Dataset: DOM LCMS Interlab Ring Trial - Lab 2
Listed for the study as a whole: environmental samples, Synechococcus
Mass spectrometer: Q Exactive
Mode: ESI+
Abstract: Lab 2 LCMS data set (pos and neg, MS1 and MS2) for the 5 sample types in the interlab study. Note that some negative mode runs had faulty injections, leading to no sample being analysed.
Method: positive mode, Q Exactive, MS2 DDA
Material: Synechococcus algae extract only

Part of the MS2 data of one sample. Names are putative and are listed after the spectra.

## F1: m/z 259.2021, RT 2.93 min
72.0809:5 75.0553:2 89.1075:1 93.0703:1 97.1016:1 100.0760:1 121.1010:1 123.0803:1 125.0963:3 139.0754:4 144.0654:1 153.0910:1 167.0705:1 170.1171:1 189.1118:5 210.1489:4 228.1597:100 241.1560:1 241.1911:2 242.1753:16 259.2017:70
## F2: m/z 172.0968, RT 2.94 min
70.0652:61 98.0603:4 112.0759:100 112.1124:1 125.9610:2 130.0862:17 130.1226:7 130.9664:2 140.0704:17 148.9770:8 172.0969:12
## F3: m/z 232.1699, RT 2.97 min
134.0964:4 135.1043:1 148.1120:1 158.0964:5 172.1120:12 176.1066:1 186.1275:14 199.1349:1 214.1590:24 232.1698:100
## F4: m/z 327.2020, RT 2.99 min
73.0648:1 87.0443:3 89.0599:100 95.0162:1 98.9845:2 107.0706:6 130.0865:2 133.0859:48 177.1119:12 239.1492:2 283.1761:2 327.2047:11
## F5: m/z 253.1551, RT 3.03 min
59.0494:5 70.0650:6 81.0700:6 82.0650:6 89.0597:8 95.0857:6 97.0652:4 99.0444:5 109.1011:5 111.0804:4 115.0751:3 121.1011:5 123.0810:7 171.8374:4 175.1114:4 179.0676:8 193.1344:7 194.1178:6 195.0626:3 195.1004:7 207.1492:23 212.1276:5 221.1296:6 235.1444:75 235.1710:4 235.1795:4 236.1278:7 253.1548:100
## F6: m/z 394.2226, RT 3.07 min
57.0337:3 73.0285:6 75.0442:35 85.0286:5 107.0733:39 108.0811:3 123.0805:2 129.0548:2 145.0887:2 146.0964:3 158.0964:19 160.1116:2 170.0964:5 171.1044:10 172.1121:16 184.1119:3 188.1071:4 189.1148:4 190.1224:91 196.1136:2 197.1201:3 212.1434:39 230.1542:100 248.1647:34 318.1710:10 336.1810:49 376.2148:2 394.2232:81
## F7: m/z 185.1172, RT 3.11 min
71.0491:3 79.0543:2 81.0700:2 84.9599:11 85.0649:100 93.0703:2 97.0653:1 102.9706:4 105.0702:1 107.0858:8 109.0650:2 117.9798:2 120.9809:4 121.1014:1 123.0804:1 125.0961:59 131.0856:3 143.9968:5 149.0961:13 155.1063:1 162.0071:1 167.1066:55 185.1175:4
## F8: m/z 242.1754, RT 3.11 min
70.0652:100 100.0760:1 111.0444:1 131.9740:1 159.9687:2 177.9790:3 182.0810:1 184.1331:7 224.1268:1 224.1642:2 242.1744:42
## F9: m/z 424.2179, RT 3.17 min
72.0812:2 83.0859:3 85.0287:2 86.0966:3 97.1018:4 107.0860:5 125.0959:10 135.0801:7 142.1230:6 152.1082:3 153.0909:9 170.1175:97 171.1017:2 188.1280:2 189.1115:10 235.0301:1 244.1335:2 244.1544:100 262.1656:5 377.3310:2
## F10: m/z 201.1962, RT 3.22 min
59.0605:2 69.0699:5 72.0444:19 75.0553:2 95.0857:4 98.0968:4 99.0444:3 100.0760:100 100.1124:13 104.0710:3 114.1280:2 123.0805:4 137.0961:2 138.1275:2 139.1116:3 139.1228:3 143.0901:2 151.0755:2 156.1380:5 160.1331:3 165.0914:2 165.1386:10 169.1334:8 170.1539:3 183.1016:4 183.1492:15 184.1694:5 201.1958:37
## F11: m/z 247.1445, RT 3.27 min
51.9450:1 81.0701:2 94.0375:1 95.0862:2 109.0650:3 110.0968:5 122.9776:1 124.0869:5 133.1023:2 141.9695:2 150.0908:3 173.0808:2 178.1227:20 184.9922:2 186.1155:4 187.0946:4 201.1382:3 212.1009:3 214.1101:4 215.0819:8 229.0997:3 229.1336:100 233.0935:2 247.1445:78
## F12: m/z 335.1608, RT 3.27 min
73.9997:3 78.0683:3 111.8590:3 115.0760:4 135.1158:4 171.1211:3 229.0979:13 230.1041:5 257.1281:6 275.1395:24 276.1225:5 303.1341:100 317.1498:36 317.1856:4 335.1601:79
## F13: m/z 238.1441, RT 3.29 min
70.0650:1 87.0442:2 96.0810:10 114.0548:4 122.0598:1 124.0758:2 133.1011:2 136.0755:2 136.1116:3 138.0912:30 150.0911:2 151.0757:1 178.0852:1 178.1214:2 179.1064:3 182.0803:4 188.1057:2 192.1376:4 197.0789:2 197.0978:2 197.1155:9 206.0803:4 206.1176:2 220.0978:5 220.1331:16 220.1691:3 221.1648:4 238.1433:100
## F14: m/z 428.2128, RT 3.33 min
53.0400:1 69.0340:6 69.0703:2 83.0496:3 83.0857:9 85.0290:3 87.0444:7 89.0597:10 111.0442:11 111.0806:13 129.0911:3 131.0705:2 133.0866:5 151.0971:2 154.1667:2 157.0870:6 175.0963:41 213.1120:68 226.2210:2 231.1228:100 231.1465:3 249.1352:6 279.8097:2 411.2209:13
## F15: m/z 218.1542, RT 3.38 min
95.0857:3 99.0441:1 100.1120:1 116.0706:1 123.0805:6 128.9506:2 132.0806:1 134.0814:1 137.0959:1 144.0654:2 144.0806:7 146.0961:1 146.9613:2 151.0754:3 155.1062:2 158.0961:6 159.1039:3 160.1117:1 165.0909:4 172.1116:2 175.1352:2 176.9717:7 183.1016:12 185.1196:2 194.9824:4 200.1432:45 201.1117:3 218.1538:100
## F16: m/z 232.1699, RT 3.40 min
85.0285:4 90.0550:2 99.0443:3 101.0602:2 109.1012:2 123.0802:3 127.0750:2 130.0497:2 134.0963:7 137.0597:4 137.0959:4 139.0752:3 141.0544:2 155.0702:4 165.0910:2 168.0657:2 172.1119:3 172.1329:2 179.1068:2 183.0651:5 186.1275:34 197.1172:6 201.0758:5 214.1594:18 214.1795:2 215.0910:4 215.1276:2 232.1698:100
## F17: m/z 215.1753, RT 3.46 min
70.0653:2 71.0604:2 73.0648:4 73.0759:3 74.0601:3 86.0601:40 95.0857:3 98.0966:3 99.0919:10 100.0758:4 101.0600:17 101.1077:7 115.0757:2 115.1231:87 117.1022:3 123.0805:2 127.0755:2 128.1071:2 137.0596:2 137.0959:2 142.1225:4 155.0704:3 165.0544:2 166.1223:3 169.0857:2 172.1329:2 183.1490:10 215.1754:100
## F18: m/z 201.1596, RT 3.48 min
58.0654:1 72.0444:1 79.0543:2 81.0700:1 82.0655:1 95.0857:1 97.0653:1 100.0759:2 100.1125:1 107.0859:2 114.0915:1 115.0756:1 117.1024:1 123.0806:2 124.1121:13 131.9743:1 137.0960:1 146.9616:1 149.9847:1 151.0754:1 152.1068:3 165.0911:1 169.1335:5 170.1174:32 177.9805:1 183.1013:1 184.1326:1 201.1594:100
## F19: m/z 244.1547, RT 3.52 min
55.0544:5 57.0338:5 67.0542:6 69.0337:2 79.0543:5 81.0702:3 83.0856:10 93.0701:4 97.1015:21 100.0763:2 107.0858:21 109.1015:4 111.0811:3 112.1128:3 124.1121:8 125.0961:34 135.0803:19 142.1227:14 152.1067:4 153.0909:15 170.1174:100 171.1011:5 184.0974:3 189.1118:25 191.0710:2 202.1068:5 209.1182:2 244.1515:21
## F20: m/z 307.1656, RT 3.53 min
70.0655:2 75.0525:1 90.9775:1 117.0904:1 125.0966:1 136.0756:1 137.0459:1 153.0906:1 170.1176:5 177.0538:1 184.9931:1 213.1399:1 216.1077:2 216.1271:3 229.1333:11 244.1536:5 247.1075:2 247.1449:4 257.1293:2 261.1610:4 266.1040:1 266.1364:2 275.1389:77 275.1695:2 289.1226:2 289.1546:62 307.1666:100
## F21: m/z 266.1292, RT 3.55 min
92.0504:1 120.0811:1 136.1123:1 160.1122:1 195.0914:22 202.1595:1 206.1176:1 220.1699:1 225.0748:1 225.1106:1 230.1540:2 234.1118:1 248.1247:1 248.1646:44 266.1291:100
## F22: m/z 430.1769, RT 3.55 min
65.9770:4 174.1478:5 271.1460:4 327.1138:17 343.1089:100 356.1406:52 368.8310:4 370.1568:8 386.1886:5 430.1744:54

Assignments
F1 (259.2021): Ion C13H27N2O3+, likely [M+H]+ of C13H26N2O3; structure open.
Peak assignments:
  72.0809 C4H10N+
  210.1489 C12H20NO2+ (CH7NO lost)
  228.1597 C12H22NO3+ (CH5N lost)
  242.1753 C13H24NO3+ (NH3 lost)
  259.2017 C13H27N2O3+ (precursor)
F2 (172.0968): Composition C8H14NO3+; not identified further. (p = 1.00).
Peak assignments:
  70.0652 C4H8N+
  112.0759 C6H10NO+ (C2H4O2 lost)
  130.0862 C6H12NO2+ (C2H2O lost)
  140.0704 C7H10NO2+ (CH4O lost)
  172.0969 C8H14NO3+ (precursor)
F3 (232.1699): Ion C15H22NO+, likely [M+H]+ of C15H21NO; structure open.
Peak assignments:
  134.0964 C9H12N+ (C6H10O lost)
  158.0964 C11H12N+ (C4H10O lost)
  172.1120 C12H14N+ (C3H8O lost)
  186.1275 C13H16N+ (C2H6O lost)
  214.1590 C15H20N+ (H2O lost)
  232.1698 C15H22NO+ (precursor)
F4 (327.2020): [M+H]+ of C14H30O8: heptaethylene glycol, OCCOCCOCCOCCOCCOCCOCCO. Class: Organooxygen compounds.
Peak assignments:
  89.0599 C4H9O2+ from *CCOCCO
  107.0706 C4H11O3+ from *OCCOCCO
  133.0859 C6H13O3+ from *CCOCCOCCO
  177.1119 C8H17O4+ from *CCOCCOCCOCCO
  327.2047 C14H31O8+ (precursor)
Ranked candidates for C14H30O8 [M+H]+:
  heptaethylene glycol, OCCOCCOCCOCCOCCOCCOCCO 0.98
  something else 0.02
F5 (253.1551): Composition C13H21N2O3+; not identified further. (p = 0.96).
Peak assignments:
  59.0494 C3H7O+
  70.0650 C4H8N+
  81.0700 C6H9+
  82.0650 C5H8N+
  95.0857 C7H11+
  97.0652 C6H9O+
  99.0444 C5H7O2+
  109.1011 C8H13+
  111.0804 C7H11O+
  115.0751 C6H11O2+
  175.1114 C12H15O+ (CH6N2O2 lost)
  193.1344 C11H17N2O+ (C2H4O2 lost)
  194.1178 C11H16NO2+ (C2H5NO lost)
  207.1492 C12H19N2O+ (CH2O2 lost)
  212.1276 C11H18NO3+ (C2H3N lost)
  221.1296 C12H17N2O2+ (CH4O lost)
  235.1444 C13H19N2O2+ (H2O lost)
  236.1278 C13H18NO3+ (NH3 lost)
  253.1548 C13H21N2O3+ (precursor)
F6 (394.2226): Composition C21H32NO6+; not identified further.
Peak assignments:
  73.0285 C3H5O2+
  75.0442 C3H7O2+
  85.0286 C4H5O2+
  107.0733 C7H9N+•
  158.0964 C11H12N+
  170.0964 C12H12N+
  172.1121 C12H14N+
  190.1224 C12H16NO+
  212.1434 C15H18N+
  230.1542 C15H20NO+
  248.1647 C15H22NO2+
  318.1710 C18H24NO4+ (C3H8O2 lost)
  336.1810 C18H26NO5+ (C3H6O lost)
  394.2232 C21H32NO6+ (precursor)
F7 (185.1172): Composition C10H17O3+; not identified further. (p = 1.00).
Peak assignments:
  85.0649 C5H9O+
  107.0858 C8H11+ (C2H6O3 lost)
  149.0961 C10H13O+ (2 H2O lost)
  167.1066 C10H15O2+ (H2O lost)
  185.1175 C10H17O3+ (precursor)
F8 (242.1754): Ion C13H24NO3+, likely [M+H]+ of C13H23NO3; structure open.
Peak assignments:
  70.0652 C4H8N+
  184.1331 C10H18NO2+ (C3H6O lost)
  242.1744 C13H24NO3+ (precursor)
F9 (424.2179): Ion C18H34NO10+, likely [M+H]+ of C18H33NO10; structure open. (p = 0.97).
Peak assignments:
  107.0860 C8H11+
  135.0801 C9H11O+
  142.1230 C8H16NO+
  153.0909 C9H13O2+
  170.1175 C9H16NO2+
  189.1115 C9H17O4+
  244.1544 C12H22NO4+
  262.1656 C12H24NO5+
F10 (201.1962): Ion C11H25N2O+, likely [M+H]+ of C11H24N2O; structure open.
Peak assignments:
  69.0699 C5H9+
  72.0444 C3H6NO+
  95.0857 C7H11+
  100.0760 C5H10NO+
  100.1124 C6H14N+
  156.1380 C9H18NO+ (C2H7N lost)
  184.1694 C11H22NO+ (NH3 lost)
  201.1958 C11H25N2O+ (precursor)
Ranked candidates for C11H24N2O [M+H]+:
  CCCCCCNCCCNC(C)=O (in silico) 0.12
  CCC(C)C(C)NCCCNC(C)=O (in silico) 0.05
  something else 0.83
F11 (247.1445): Composition C14H19N2O2+; not identified further.
Peak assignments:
  110.0968 C7H12N+
  178.1227 C11H16NO+ (C3H3NO lost)
  229.1336 C14H17N2O+ (H2O lost)
  247.1445 C14H19N2O2+ (precursor)
F12 (335.1608): Composition C17H23N2O5+; not identified further.
Peak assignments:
  229.0979 C13H13N2O2+
  257.1281 C15H17N2O2+ (C2H6O3 lost)
  275.1395 C15H19N2O3+ (C2H4O2 lost)
  276.1225 C15H18NO4+ (C2H5NO lost)
  303.1341 C16H19N2O4+ (CH4O lost)
  317.1498 C17H21N2O4+ (H2O lost)
  335.1601 C17H23N2O5+ (precursor)
F13 (238.1441): Composition C13H20NO3+; not identified further. (p = 0.99).
Peak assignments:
  70.0650 C4H8N+
  87.0442 C4H7O2+
  96.0810 C6H10N+
  114.0548 C5H8NO2+
  122.0598 C7H8NO+
  124.0758 C7H10NO+
  133.1011 C10H13+
  136.0755 C8H10NO+
  136.1116 C9H14N+
  138.0912 C8H12NO+
  150.0911 C9H12NO+ (C4H8O2 lost)
  151.0757 C9H11O2+ (C4H9NO lost)
  179.1064 C11H15O2+ (C2H5NO lost)
  192.1376 C12H18NO+ (CH2O2 lost)
  206.1176 C12H16NO2+ (CH4O lost)
  220.1331 C13H18NO2+ (H2O lost)
  238.1433 C13H20NO3+ (precursor)
F14 (428.2128): Ion C17H34NO11+, likely [M+NH4]+ of C17H30O11; structure open. Class: Saccharolipids. (p = 0.97).
Peak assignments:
  69.0340 C4H5O+
  83.0857 C6H11+
  87.0444 C4H7O2+
  89.0597 C4H9O2+
  111.0442 C6H7O2+
  111.0806 C7H11O+
  133.0866 C6H13O3+
  157.0870 C8H13O3+
  175.0963 C8H15O4+
  213.1120 C11H17O4+
  231.1228 C11H19O5+
F15 (218.1542): Composition C14H20NO+; not identified further.
Peak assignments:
  95.0857 C7H11+
  144.0806 C10H10N+ (C4H10O lost)
  158.0961 C11H12N+ (C3H8O lost)
  200.1432 C14H18N+ (H2O lost)
  218.1538 C14H20NO+ (precursor)
F16 (232.1699): Composition C15H22NO+; not identified further.
Peak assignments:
  109.1012 C8H13+
  134.0963 C9H12N+ (C6H10O lost)
  172.1119 C12H14N+ (C3H8O lost)
  186.1275 C13H16N+ (C2H6O lost)
  214.1594 C15H20N+ (H2O lost)
  232.1698 C15H22NO+ (precursor)
F17 (215.1753): Composition C11H23N2O2+; not identified further.
Peak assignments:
  73.0648 C4H9O+
  86.0601 C4H8NO+
  99.0919 C5H11N2+
  100.0758 C5H10NO+
  101.0600 C5H9O2+
  101.1077 C5H13N2+
  115.1231 C6H15N2+
  142.1225 C8H16NO+ (C3H7NO lost)
  183.1490 C10H19N2O+ (CH4O lost)
  215.1754 C11H23N2O2+ (precursor)
F18 (201.1596): Composition C10H21N2O2+; not identified further.
Peak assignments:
  79.0543 C6H7+
  95.0857 C7H11+
  100.0759 C5H10NO+
  107.0859 C8H11+ (C2H10N2O2 lost)
  117.1024 C5H13N2O+ (C5H8O lost)
  124.1121 C8H14N+ (C2H7NO2 lost)
  152.1068 C9H14NO+ (CH7NO lost)
  169.1335 C9H17N2O+ (CH4O lost)
  170.1174 C9H16NO2+ (CH5N lost)
  201.1594 C10H21N2O2+ (precursor)
F19 (244.1547): Composition C12H22NO4+; not identified further.
Peak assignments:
  55.0544 C4H7+
  57.0338 C3H5O+
  67.0542 C5H7+
  79.0543 C6H7+
  83.0856 C6H11+
  93.0701 C7H9+
  97.1015 C7H13+
  107.0858 C8H11+
  109.1015 C8H13+
  124.1121 C8H14N+
  135.0803 C9H11O+
  142.1227 C8H16NO+
  153.0909 C9H13O2+ (C3H9NO2 lost)
  170.1174 C9H16NO2+ (C3H6O2 lost)
  171.1011 C9H15O3+ (C3H7NO lost)
  189.1118 C9H17O4+ (C3H5N lost)
  202.1068 C9H16NO4+ (C3H6 lost)
F20 (307.1656): Ion C16H23N2O4+, likely [M+H]+ of C16H22N2O4; structure open. (p = 0.74).
Peak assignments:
  170.1176 C9H16NO2+
  229.1333 C14H17N2O+ (C2H6O3 lost)
  247.1449 C14H19N2O2+ (C2H4O2 lost)
  261.1610 C15H21N2O2+ (CH2O2 lost)
  275.1389 C15H19N2O3+ (CH4O lost)
  289.1546 C16H21N2O3+ (H2O lost)
  307.1666 C16H23N2O4+ (precursor)
F21 (266.1292): No confident match or formula.
F22 (430.1769): No annotation.
